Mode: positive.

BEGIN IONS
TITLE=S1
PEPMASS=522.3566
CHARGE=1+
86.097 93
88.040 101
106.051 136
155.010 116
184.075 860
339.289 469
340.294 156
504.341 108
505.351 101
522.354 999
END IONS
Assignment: The ion is C26H53NO7P+. It comes off at 4.9 min.
Assigned peaks: m/z 86.097 C5H12N+; m/z 106.051 C3H8NO3+; m/z 155.010 C3H8O5P+; m/z 184.075 C12H10NO+; m/z 339.289 C21H39O3+ (C5H14NO4P lost); m/z 522.354 C26H53NO7P+ precursor

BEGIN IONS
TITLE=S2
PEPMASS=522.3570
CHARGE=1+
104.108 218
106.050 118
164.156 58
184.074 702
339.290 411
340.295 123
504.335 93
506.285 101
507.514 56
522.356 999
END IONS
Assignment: lysophosphatidylcholine; LPC 18:1; C26H52NO7P; [M+H]+. It comes off at 4.9 min.
Assigned peaks: m/z 104.108 C5H14NO+; m/z 106.050 C3H8NO3+; m/z 184.074 C5H15NO4P+; m/z 339.290 C21H39O3+ (C5H14NO4P lost); m/z 522.356 C26H53NO7P+ precursor

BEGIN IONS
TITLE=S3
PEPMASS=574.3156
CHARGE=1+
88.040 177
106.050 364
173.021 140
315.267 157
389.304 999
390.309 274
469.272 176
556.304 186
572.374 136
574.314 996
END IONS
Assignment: Lipid LPS 22:4 (C28H48NO9P, [M+H]+); chains and positions are not fixed. It comes off at 4.9 min.
Assigned peaks: m/z 88.040 C3H6NO2+; m/z 106.050 C3H8NO3+; m/z 173.021 C3H10O6P+; m/z 389.304 C25H41O3+ (C3H8NO6P lost); m/z 469.272 C25H42O6P+ (C3H7NO3 lost); m/z 556.304 C28H47NO8P+ (H2O lost); m/z 574.314 C28H49NO9P+ precursor

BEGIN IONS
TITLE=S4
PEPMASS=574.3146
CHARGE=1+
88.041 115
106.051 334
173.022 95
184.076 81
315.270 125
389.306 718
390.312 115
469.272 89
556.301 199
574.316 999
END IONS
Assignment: Lipid LPS 22:4 (C28H48NO9P, [M+H]+); chains and positions are not fixed. It comes off at 4.9 min.
Assigned peaks: m/z 106.051 C3H8NO3+; m/z 184.076 C12H10NO+; m/z 389.306 C25H41O3+ (C3H8NO6P lost); m/z 469.272 C25H42O6P+ (C3H7NO3 lost); m/z 574.316 C28H49NO9P+ precursor

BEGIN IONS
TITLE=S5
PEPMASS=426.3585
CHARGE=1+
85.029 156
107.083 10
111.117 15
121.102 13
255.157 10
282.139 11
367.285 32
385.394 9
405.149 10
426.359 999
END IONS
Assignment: The ion is C25H48NO4+. It comes off at 5.0 min.
Assigned peaks: m/z 85.029 C4H5O2+; m/z 111.117 C8H15+; m/z 121.102 C9H13+; m/z 367.285 C22H39O4+ (C3H9N lost); m/z 426.359 C25H48NO4+ precursor

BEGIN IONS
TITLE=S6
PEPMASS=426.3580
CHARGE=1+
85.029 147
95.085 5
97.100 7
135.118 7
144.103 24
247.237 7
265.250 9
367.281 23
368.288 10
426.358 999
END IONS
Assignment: C25H47NO4, seen as [M+H]+: CAR 18:1. It comes off at 5.1 min.
Assigned peaks: m/z 85.029 C4H5O2+; m/z 95.085 C7H11+; m/z 135.118 C10H15+; m/z 426.358 C25H48NO4+ precursor

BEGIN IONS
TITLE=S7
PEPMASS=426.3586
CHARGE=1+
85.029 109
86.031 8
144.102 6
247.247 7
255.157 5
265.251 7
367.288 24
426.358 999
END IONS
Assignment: The ion is C25H48NO4+. Likely class: Fatty Acyls. It comes off at 5.1 min.
Assigned peaks: m/z 85.029 C4H5O2+; m/z 144.102 C7H14NO2+; m/z 426.358 C25H48NO4+ precursor

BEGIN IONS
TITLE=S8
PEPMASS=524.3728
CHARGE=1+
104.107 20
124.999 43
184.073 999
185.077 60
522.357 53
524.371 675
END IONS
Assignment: Level 3: LPC 18:0 | C26H54NO7P | [M+H]+. It comes off at 5.2 min.
Assigned peaks: m/z 124.999 C2H6O4P+; m/z 184.073 C5H15NO4P+; m/z 524.371 C26H55NO7P+ precursor

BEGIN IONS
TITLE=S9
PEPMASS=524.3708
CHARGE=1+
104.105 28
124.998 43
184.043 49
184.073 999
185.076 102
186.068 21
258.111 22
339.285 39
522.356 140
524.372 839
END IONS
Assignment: The ion is C26H55NO7P+. Likely class: Glycerophospholipids. It comes off at 5.2 min.
Assigned peaks: m/z 184.073 C5H15NO4P+; m/z 524.372 C26H55NO7P+ precursor

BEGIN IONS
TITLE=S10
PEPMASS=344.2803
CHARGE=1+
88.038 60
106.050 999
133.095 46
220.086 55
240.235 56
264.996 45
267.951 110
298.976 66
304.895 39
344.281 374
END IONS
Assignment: The ion is C19H38NO4+. Likely class: Carboxylic acids and derivatives. It comes off at 5.5 min.
Assigned peaks: m/z 88.038 C3H6NO2+; m/z 106.050 C3H8NO3+; m/z 344.281 C19H38NO4+ precursor

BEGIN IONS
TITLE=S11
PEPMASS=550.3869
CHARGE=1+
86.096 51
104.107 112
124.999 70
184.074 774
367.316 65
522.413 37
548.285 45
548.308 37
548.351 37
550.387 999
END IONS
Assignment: [M+H]+ of LPC 20:1, C28H56NO7P (rule-based lipid annotation). It comes off at 5.6 min.
Assigned peaks: m/z 86.096 C5H12N+; m/z 104.107 C5H14NO+; m/z 184.074 C5H15NO4P+; m/z 550.387 C28H57NO7P+ precursor

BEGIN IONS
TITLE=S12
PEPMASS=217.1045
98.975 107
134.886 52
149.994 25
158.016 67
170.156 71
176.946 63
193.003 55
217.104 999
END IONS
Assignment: Unknown. It comes off at 6.5 min.

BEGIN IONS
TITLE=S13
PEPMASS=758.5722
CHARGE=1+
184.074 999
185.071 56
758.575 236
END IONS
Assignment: PC 34:2, C42H80NO8P, [M+H]+; phosphatidylcholine by its class-specific fragments. Only the total of carbons and double bonds is known. It comes off at 7.4 min.
Assigned peaks: m/z 184.074 C5H15NO4P+; m/z 758.575 C42H81NO8P+ precursor

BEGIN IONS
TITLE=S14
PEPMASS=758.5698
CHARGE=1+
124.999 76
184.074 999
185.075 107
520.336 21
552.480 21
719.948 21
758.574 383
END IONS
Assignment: Fragments are those of a phosphatidylcholine. Mass fits PC 34:2, C42H80NO8P, as [M+H]+. It comes off at 7.5 min.
Assigned peaks: m/z 124.999 C2H6O4P+; m/z 184.074 C5H15NO4P+; m/z 758.574 C42H81NO8P+ precursor

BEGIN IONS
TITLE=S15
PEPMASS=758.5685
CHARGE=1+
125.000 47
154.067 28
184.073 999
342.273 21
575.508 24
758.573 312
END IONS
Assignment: phosphatidylcholine; PC 34:2; C42H80NO8P; [M+H]+. Only the total of carbons and double bonds is known. It comes off at 7.5 min.
Assigned peaks: m/z 125.000 C2H6O4P+; m/z 184.073 C5H15NO4P+; m/z 758.573 C42H81NO8P+ precursor

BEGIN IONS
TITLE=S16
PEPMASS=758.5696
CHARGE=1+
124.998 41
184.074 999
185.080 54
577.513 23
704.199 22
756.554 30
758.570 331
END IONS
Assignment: Lipid: PC 34:2 (C42H80NO8P, [M+H]+). It comes off at 7.6 min.
Assigned peaks: m/z 184.074 C5H15NO4P+; m/z 758.570 C42H81NO8P+ precursor

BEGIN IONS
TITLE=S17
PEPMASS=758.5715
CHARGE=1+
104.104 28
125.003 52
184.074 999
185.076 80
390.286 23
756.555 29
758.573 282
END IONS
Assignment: PC 34:2, C42H80NO8P, [M+H]+; phosphatidylcholine by its class-specific fragments. It comes off at 7.7 min.
Assigned peaks: m/z 184.074 C5H15NO4P+; m/z 758.573 C42H81NO8P+ precursor

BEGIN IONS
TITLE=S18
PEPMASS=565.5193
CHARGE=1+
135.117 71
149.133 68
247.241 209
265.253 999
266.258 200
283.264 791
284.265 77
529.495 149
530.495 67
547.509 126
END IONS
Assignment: The ion is C36H69O4+. Likely class: Fatty Acyls. It comes off at 8.0 min.
Assigned peaks: m/z 135.117 C10H15+; m/z 149.133 C11H17+; m/z 265.253 C18H33O+; m/z 283.264 C18H35O2+; m/z 547.509 C36H67O3+ (H2O lost)

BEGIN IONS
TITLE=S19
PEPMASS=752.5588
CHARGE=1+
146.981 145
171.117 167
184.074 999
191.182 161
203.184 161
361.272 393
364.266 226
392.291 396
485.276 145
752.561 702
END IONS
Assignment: The ion is C43H79NO7P+. Likely class: Glycerophospholipids. It comes off at 8.1 min.
Assigned peaks: m/z 171.117 C13H15+; m/z 184.074 C5H15NO4P+; m/z 392.291 C20H43NO4P+; m/z 752.561 C43H79NO7P+ precursor

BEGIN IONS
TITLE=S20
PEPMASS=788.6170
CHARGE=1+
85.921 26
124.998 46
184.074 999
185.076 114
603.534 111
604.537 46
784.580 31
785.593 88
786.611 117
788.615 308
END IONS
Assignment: Level 3: PC 36:1 | C44H86NO8P | [M+H]+. Only the total of carbons and double bonds is known. It comes off at 8.2 min.
Assigned peaks: m/z 184.074 C5H15NO4P+; m/z 603.534 C39H71O4+ (C5H16NO4P lost); m/z 788.615 C44H87NO8P+ precursor

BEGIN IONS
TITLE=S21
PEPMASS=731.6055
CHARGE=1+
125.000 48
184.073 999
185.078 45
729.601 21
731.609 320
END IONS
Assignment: sphingomyelin; SM 36:1;O2; C41H83N2O6P; [M+H]+. It comes off at 8.4 min.
Assigned peaks: m/z 125.000 C2H6O4P+; m/z 184.073 C5H15NO4P+; m/z 731.609 C41H84N2O6P+ precursor

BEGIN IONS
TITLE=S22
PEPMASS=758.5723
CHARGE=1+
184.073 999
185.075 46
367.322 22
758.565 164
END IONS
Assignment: Lipid: PC 34:2 (C42H80NO8P, [M+H]+). It comes off at 8.4 min.
Assigned peaks: m/z 184.073 C5H15NO4P+; m/z 758.565 C42H81NO8P+ precursor

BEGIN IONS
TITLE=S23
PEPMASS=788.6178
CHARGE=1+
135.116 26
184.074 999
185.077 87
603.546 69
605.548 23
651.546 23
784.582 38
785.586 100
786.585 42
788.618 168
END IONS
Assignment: Level 3: PC 36:1 | C44H86NO8P | [M+H]+. It comes off at 8.7 min.
Assigned peaks: m/z 184.074 C5H15NO4P+; m/z 603.546 C36H76O4P+ (C8H11NO4 lost); m/z 788.618 C44H87NO8P+ precursor

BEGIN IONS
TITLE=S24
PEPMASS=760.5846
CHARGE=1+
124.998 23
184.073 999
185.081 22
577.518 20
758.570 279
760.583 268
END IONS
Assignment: phosphatidylcholine; PC 34:1; C42H82NO8P; [M+H]+. It comes off at 8.9 min.
Assigned peaks: m/z 184.073 C5H15NO4P+; m/z 760.583 C42H83NO8P+ precursor

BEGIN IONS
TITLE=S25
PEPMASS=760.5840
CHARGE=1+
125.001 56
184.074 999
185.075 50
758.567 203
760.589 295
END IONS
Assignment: [M+H]+ of PC 34:1, C42H82NO8P (rule-based lipid annotation). It comes off at 9.0 min.
Assigned peaks: m/z 184.074 C5H15NO4P+; m/z 760.589 C42H83NO8P+ precursor

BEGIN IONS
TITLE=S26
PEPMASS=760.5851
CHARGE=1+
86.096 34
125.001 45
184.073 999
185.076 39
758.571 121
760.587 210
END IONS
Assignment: Fragments are those of a phosphatidylcholine. Mass fits PC 34:1, C42H82NO8P, as [M+H]+. Only the total of carbons and double bonds is known. It comes off at 9.1 min.
Assigned peaks: m/z 184.073 C5H15NO4P+; m/z 760.587 C42H83NO8P+ precursor

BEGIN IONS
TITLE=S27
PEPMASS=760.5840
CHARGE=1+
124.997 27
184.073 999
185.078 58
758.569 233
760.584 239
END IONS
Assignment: PC 34:1, C42H82NO8P, [M+H]+; phosphatidylcholine by its class-specific fragments. It comes off at 9.1 min.
Assigned peaks: m/z 184.073 C5H15NO4P+; m/z 760.584 C42H83NO8P+ precursor

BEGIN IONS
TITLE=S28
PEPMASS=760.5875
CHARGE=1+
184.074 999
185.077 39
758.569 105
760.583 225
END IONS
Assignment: phosphatidylcholine; PC 34:1; C42H82NO8P; [M+H]+. It comes off at 9.2 min.
Assigned peaks: m/z 184.074 C5H15NO4P+; m/z 760.583 C42H83NO8P+ precursor

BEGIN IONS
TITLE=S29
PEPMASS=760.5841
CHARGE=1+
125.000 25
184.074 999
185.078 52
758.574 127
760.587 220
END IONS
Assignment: Lipid: PC 34:1 (C42H82NO8P, [M+H]+). It comes off at 9.3 min.
Assigned peaks: m/z 184.074 C5H15NO4P+; m/z 760.587 C42H83NO8P+ precursor

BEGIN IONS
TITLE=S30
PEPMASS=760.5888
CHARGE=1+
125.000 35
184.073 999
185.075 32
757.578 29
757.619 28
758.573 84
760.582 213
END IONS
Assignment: [M+H]+ of PC 34:1, C42H82NO8P (rule-based lipid annotation). It comes off at 9.4 min.
Assigned peaks: m/z 184.073 C5H15NO4P+; m/z 760.582 C42H83NO8P+ precursor

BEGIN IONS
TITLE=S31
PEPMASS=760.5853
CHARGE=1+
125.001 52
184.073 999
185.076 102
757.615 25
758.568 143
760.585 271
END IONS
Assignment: Lipid: PC 34:1 (C42H82NO8P, [M+H]+). It comes off at 9.4 min.
Assigned peaks: m/z 125.001 C2H6O4P+; m/z 184.073 C5H15NO4P+; m/z 760.585 C42H83NO8P+ precursor

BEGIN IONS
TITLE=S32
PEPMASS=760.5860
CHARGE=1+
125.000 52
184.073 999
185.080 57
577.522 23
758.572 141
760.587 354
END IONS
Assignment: PC 34:1, C42H82NO8P, [M+H]+; phosphatidylcholine by its class-specific fragments. It comes off at 9.4 min.
Assigned peaks: m/z 125.000 C2H6O4P+; m/z 184.073 C5H15NO4P+; m/z 185.080 C9H13O4+; m/z 760.587 C42H83NO8P+ precursor

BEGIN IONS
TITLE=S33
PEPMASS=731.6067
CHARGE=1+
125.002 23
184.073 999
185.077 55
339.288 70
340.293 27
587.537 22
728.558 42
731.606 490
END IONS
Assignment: SM 36:1;O2, C41H83N2O6P, [M+H]+; sphingomyelin by its class-specific fragments. It comes off at 9.4 min.
Assigned peaks: m/z 184.073 C5H15NO4P+; m/z 731.606 C41H84N2O6P+ precursor

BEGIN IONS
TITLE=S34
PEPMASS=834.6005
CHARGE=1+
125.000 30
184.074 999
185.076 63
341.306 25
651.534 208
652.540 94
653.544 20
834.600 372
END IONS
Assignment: Lipid: PC 40:6 (C48H84NO8P, [M+H]+). It comes off at 9.5 min.
Assigned peaks: m/z 184.074 C5H15NO4P+; m/z 834.600 C48H85NO8P+ precursor

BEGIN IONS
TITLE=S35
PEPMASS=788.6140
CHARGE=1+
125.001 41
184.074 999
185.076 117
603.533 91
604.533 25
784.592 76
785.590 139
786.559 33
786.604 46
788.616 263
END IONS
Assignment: Level 3: PC 36:1 | C44H86NO8P | [M+H]+. It comes off at 9.5 min.
Assigned peaks: m/z 184.074 C5H15NO4P+; m/z 603.533 C39H71O4+ (C5H16NO4P lost); m/z 788.616 C44H87NO8P+ precursor

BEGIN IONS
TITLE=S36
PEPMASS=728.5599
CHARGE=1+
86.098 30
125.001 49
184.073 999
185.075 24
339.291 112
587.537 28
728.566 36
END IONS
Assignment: The ion is C41H79NO7P+. Likely class: Glycerophospholipids. It comes off at 9.5 min.
Assigned peaks: m/z 184.073 C5H15NO4P+; m/z 339.291 C24H37N+•; m/z 728.566 C41H79NO7P+ precursor

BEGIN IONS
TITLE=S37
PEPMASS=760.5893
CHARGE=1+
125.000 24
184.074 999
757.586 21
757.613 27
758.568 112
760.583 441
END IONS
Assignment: Likely formula C42H82NO8P ([M+H]+, ion C42H83NO8P+). It comes off at 9.5 min.
Assigned peaks: m/z 184.074 C5H15NO4P+; m/z 760.583 C42H83NO8P+ precursor

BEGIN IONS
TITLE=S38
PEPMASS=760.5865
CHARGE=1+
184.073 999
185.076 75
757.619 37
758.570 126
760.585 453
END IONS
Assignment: Level 3: PC 34:1 | C42H82NO8P | [M+H]+. It comes off at 9.6 min.
Assigned peaks: m/z 184.073 C5H15NO4P+; m/z 760.585 C42H83NO8P+ precursor

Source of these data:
Sample origin: Mus musculus
Acquired on: maXis
Study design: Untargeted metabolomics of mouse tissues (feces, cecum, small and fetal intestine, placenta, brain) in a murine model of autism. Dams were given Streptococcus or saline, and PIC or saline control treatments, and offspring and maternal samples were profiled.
Title: CalTech murine model autism study
Keywords: mouse, autism, fecal, brain, placenta, intestine
MassIVE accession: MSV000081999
